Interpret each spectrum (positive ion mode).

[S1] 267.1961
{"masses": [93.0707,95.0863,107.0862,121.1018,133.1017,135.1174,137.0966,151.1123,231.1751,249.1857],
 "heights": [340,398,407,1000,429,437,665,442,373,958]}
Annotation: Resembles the [M+H-2H2O]+ spectrum of FA 18:2;O3 (m/z 293.2111); the precursor differs by -C2H2. Ion formula C16H27O3+. The link is tentative. Observed at 932 s.
Peaks:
93.0707 C7H9+ (loss of C9H18O3)
95.0863 C7H11+ (loss of C9H16O3)
107.0862 C8H11+ (loss of C8H16O3)
121.1018 C9H13+ (loss of C7H14O3)
133.1017 C10H13+ (loss of C6H14O3)
135.1174 C10H15+ (loss of C6H12O3)
137.0966 C9H13O+ (loss of C7H14O2)
151.1123 C10H15O+ (loss of C6H12O2)
231.1751 C16H23O+ (loss of 2 H2O)
249.1857 C16H25O2+ (loss of H2O)

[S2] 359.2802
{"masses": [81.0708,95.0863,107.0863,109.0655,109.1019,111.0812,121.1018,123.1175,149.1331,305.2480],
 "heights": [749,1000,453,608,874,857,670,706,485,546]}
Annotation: Likely formula C20H38O5 ([M+H]+, ion C20H39O5+). Observed at 937 s.
Peaks:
81.0708 C6H9+
95.0863 C7H11+
107.0863 C8H11+
109.0655 C7H9O+
109.1019 C8H13+
111.0812 C7H11O+
121.1018 C9H13+
123.1175 C9H15+
149.1331 C11H17+
305.2480 C20H33O2+ (loss of 3 H2O)

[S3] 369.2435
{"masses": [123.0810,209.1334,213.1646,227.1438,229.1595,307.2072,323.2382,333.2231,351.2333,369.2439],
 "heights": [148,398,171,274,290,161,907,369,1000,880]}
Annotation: Ion formula C24H33O3+; adduct and structure open. Possibly formed in the source. Observed at 934 s.
Peaks:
123.0810 C8H11O+
209.1334 C16H17+ (loss of C8H16O3)
213.1646 C16H21+ (loss of C8H12O3)
227.1438 C16H19O+ (loss of C8H14O2)
229.1595 C16H21O+ (loss of C8H12O2)
307.2072 C22H27O+ (loss of C2H6O2)
323.2382 C23H31O+ (loss of CH2O2)
333.2231 C24H29O+ (loss of 2 H2O)
351.2333 C24H31O2+ (loss of H2O)
369.2439 C24H33O3+ (precursor)

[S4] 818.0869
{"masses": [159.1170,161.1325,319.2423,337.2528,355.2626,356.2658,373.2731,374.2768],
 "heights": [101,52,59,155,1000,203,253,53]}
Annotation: Unknown. Observed at 937 s.

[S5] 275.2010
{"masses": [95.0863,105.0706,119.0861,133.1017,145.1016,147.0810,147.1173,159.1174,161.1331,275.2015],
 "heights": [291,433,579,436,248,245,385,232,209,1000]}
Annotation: Ion formula C18H27O2+; adduct and structure open. Likely class: Fatty Acyls. Observed at 938 s.
Peaks:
95.0863 C7H11+ (loss of C11H16O2)
105.0706 C8H9+ (loss of C10H18O2)
119.0861 C9H11+ (loss of C9H16O2)
133.1017 C10H13+ (loss of C8H14O2)
145.1016 C11H13+ (loss of C7H14O2)
147.0810 C10H11O+ (loss of C8H16O)
147.1173 C11H15+ (loss of C7H12O2)
159.1174 C12H15+ (loss of C6H12O2)
161.1331 C12H17+ (loss of C6H10O2)
275.2015 C18H27O2+ (precursor)

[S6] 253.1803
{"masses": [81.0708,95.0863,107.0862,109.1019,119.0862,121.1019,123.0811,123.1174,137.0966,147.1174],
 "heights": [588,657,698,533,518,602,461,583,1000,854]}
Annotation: Ion formula C15H25O3+; adduct and structure open. Observed at 940 s.
Peaks:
81.0708 C6H9+ (loss of C9H16O3)
95.0863 C7H11+ (loss of C8H14O3)
107.0862 C8H11+ (loss of C7H14O3)
109.1019 C8H13+ (loss of C7H12O3)
119.0862 C9H11+ (loss of C6H14O3)
121.1019 C9H13+ (loss of C6H12O3)
123.0811 C8H11O+ (loss of C7H14O2)
123.1174 C9H15+ (loss of C6H10O3)
137.0966 C9H13O+ (loss of C6H12O2)
147.1174 C11H15+ (loss of C4H10O3)

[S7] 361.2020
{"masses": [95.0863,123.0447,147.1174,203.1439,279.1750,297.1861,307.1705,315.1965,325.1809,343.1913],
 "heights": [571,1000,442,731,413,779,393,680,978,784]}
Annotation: Ion formula C21H29O5+; adduct and structure open. Observed at 942 s.
Peaks:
95.0863 C7H11+
123.0447 C7H7O2+
147.1174 C11H15+
203.1439 C14H19O+ (loss of C7H10O4)
279.1750 C20H23O+ (loss of CH6O4)
297.1861 C20H25O2+ (loss of CH2O2 + H2O)
307.1705 C21H23O2+ (loss of 3 H2O)
315.1965 C20H27O3+ (loss of CH2O2)
325.1809 C21H25O3+ (loss of 2 H2O)
343.1913 C21H27O4+ (loss of H2O)

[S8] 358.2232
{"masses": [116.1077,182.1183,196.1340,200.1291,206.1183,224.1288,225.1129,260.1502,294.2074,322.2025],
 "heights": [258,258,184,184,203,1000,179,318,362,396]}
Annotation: Ion formula C18H32NO6+; adduct and structure open. Observed at 929 s.
Peaks:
116.1077 C6H14NO+
182.1183 C10H16NO2+ (loss of C8H16O4)
196.1340 C11H18NO2+ (loss of C7H14O4)
200.1291 C10H18NO3+ (loss of C8H14O3)
224.1288 C12H18NO3+ (loss of C6H14O3)
225.1129 C12H17O4+ (loss of C6H15NO2)
260.1502 C12H22NO5+ (loss of C6H10O)
294.2074 C17H28NO3+ (loss of CH2O2 + H2O)
322.2025 C18H28NO4+ (loss of 2 H2O)

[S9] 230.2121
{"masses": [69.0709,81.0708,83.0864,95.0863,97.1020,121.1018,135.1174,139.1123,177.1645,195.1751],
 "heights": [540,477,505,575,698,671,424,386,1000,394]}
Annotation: Likely formula C13H27NO2 ([M+H]+, ion C13H28NO2+). Likely class: Fatty Acyls. Observed at 939 s.
Candidates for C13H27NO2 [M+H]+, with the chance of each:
7% NC(=O)CCCCCCCCCCCCO (in silico)
5% 13-amino-tridecanoic acid, NCCCCCCCCCCCCC(=O)O
5% 12-aminotridecanoic acid, CC(N)CCCCCCCCCCC(=O)O
83% other
Peaks:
69.0709 C5H9+ (loss of C8H19NO2)
81.0708 C6H9+ (loss of C7H19NO2)
83.0864 C6H11+ (loss of C7H17NO2)
95.0863 C7H11+ (loss of C6H17NO2)
97.1020 C7H13+ (loss of C6H15NO2)
121.1018 C9H13+ (loss of C4H15NO2)
135.1174 C10H15+ (loss of C3H13NO2)
177.1645 C13H21+ (loss of 2 H2O + NH3)
195.1751 C13H23O+ (loss of H2O + NH3)

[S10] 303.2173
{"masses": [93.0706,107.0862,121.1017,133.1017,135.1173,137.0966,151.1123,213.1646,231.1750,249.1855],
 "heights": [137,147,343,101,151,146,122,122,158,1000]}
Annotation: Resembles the [M+H]+ spectrum of 13,14-dihydro Prostaglandin F1-alpha (CCCCCC(O)CCC1C(O)CC(O)C1CCCCCCC(=O)O, m/z 359.2792); the precursor differs by -C4H8. That gives C16H30O5 ([M+H]+). The link is tentative. Observed at 931 s.
Peaks:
93.0706 C7H9+
107.0862 C8H11+ (loss of C8H20O5)
121.1017 C9H13+ (loss of C7H18O5)
133.1017 C10H13+ (loss of C6H18O5)
135.1173 C10H15+ (loss of C6H16O5)
213.1646 C16H21+ (loss of H10O5)
231.1750 C16H23O+ (loss of H8O4)
249.1855 C16H25O2+ (loss of 3 H2O)

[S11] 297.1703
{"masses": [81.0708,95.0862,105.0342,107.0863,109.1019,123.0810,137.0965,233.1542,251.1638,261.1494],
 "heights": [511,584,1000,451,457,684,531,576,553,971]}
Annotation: Ion formula C16H25O5+; adduct and structure open. Observed at 931 s.
Peaks:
81.0708 C6H9+
95.0862 C7H11+
105.0342 C7H5O+ (loss of C9H20O4)
107.0863 C8H11+ (loss of C8H14O5)
109.1019 C8H13+ (loss of C8H12O5)
123.0810 C8H11O+ (loss of C8H14O4)
137.0965 C9H13O+ (loss of C7H12O4)
233.1542 C15H21O2+ (loss of CH2O2 + H2O)
261.1494 C16H21O3+ (loss of 2 H2O)

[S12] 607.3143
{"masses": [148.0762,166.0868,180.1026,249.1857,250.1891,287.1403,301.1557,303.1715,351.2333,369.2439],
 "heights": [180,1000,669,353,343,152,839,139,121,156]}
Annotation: Likely formula C33H42N4O7 ([M+H]+, ion C33H43N4O7+). Likely class: Tetrapyrroles and derivatives. Observed at 934 s.
Peaks:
148.0762 C9H10NO+
166.0868 C9H12NO2+
180.1026 C10H14NO2+
249.1857 C16H25O2+
287.1403 C16H19N2O3+
301.1557 C17H21N2O3+
303.1715 C17H23N2O3+
351.2333 C24H31O2+
369.2439 C24H33O3+

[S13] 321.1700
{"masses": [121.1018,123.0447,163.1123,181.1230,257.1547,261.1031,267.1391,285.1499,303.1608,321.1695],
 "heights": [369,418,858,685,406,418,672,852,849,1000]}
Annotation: Not annotated. Observed at 929 s.

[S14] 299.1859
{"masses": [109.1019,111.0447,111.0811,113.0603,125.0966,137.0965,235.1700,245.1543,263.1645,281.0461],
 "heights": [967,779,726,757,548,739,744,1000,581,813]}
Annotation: Ion formula C16H27O5+; adduct and structure open. Observed at 930 s.
Peaks:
109.1019 C8H13+ (loss of C8H14O5)
111.0447 C6H7O2+ (loss of C10H20O3)
111.0811 C7H11O+ (loss of C9H16O4)
113.0603 C6H9O2+ (loss of C10H18O3)
125.0966 C8H13O+ (loss of C8H14O4)
137.0965 C9H13O+ (loss of C7H14O4)
235.1700 C15H23O2+ (loss of CH2O2 + H2O)
245.1543 C16H21O2+ (loss of 3 H2O)
263.1645 C16H23O3+ (loss of 2 H2O)

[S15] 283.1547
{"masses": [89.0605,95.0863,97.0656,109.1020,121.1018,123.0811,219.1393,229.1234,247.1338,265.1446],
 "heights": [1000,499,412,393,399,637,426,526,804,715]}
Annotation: Ion formula C15H23O5+; adduct and structure open. Observed at 932 s.
Peaks:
89.0605 C4H9O2+ (loss of C11H14O3)
95.0863 C7H11+ (loss of C8H12O5)
97.0656 C6H9O+ (loss of C9H14O4)
109.1020 C8H13+ (loss of C7H10O5)
121.1018 C9H13+ (loss of C6H10O5)
123.0811 C8H11O+ (loss of C7H12O4)
219.1393 C14H19O2+ (loss of CH2O2 + H2O)
229.1234 C15H17O2+ (loss of 3 H2O)
247.1338 C15H19O3+ (loss of 2 H2O)
265.1446 C15H21O4+ (loss of H2O)

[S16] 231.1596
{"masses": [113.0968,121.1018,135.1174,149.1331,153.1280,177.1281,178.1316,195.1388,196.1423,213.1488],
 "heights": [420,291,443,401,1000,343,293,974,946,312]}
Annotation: Likely formula C12H22O4 ([M+H]+, ion C12H23O4+). Observed at 929 s.
Peaks:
113.0968 C7H13O+ (loss of C5H10O3)
121.1018 C9H13+ (loss of C3H10O4)
135.1174 C10H15+ (loss of C2H8O4)
149.1331 C11H17+ (loss of CH6O4)
153.1280 C10H17O+ (loss of C2H6O3)
177.1281 C12H17O+ (loss of 3 H2O)
195.1388 C12H19O2+ (loss of 2 H2O)
213.1488 C12H21O3+ (loss of H2O)

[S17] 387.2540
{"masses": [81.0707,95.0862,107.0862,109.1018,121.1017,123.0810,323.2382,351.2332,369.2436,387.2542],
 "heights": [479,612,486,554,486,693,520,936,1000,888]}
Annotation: Ion formula C24H35O4+; adduct and structure open. Observed at 941 s.
Peaks:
81.0707 C6H9+
95.0862 C7H11+
107.0862 C8H11+
109.1018 C8H13+
121.1017 C9H13+
123.0810 C8H11O+
323.2382 C23H31O+ (loss of CH2O2 + H2O)
351.2332 C24H31O2+ (loss of 2 H2O)
369.2436 C24H33O3+ (loss of H2O)
387.2542 C24H35O4+ (precursor)

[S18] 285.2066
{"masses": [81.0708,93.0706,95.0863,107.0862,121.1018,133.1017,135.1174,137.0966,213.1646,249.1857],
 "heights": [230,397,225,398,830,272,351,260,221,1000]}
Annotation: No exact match. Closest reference: FA 18:2;O3 ([M+H-H2O]+ 311.2217), shifted by -26.0157 (-C2H2). Ion formula C16H29O4+. The scaffold is a hypothesis. Observed at 937 s.
Peaks:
81.0708 C6H9+
93.0706 C7H9+ (loss of C9H20O4)
95.0863 C7H11+ (loss of C9H18O4)
107.0862 C8H11+ (loss of C8H18O4)
121.1018 C9H13+ (loss of C7H16O4)
133.1017 C10H13+ (loss of C6H16O4)
135.1174 C10H15+ (loss of C6H14O4)
137.0966 C9H13O+ (loss of C7H16O3)
213.1646 C16H21+ (loss of H8O4)
249.1857 C16H25O2+ (loss of 2 H2O)

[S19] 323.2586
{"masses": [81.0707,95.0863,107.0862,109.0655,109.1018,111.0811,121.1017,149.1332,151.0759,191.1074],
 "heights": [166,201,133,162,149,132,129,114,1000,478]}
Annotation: Ion formula C20H35O3+; adduct and structure open. Observed at 929 s.
Peaks:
81.0707 C6H9+
95.0863 C7H11+
107.0862 C8H11+
109.0655 C7H9O+
109.1018 C8H13+
111.0811 C7H11O+
121.1017 C9H13+
149.1332 C11H17+ (loss of C9H18O3)
151.0759 C9H11O2+ (loss of C11H24O)

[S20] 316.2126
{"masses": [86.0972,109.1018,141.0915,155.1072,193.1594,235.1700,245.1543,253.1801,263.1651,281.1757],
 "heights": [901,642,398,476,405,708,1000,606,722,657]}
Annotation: Ion formula C16H30NO5+; adduct and structure open. Observed at 934 s.
Peaks:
109.1018 C8H13+
141.0915 C8H13O2+ (loss of C8H17NO3)
155.1072 C9H15O2+ (loss of C7H15NO3)
193.1594 C13H21O+ (loss of C3H9NO4)
235.1700 C15H23O2+ (loss of CH7NO3)
245.1543 C16H21O2+ (loss of H9NO3)
253.1801 C15H25O3+ (loss of CH5NO2)
263.1651 C16H23O3+ (loss of 2 H2O + NH3)
281.1757 C16H25O4+ (loss of H2O + NH3)

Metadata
Sample origin: Mus musculus
Mass spectrometer: Q-Exactive
Study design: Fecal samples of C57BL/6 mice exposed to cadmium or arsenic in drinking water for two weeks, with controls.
Sample: medium: drinking water; material: feces; time: 2 weeks exposure; strain: C57BL/6; method: nanoLC Q-Exactive positive DDA
Dataset: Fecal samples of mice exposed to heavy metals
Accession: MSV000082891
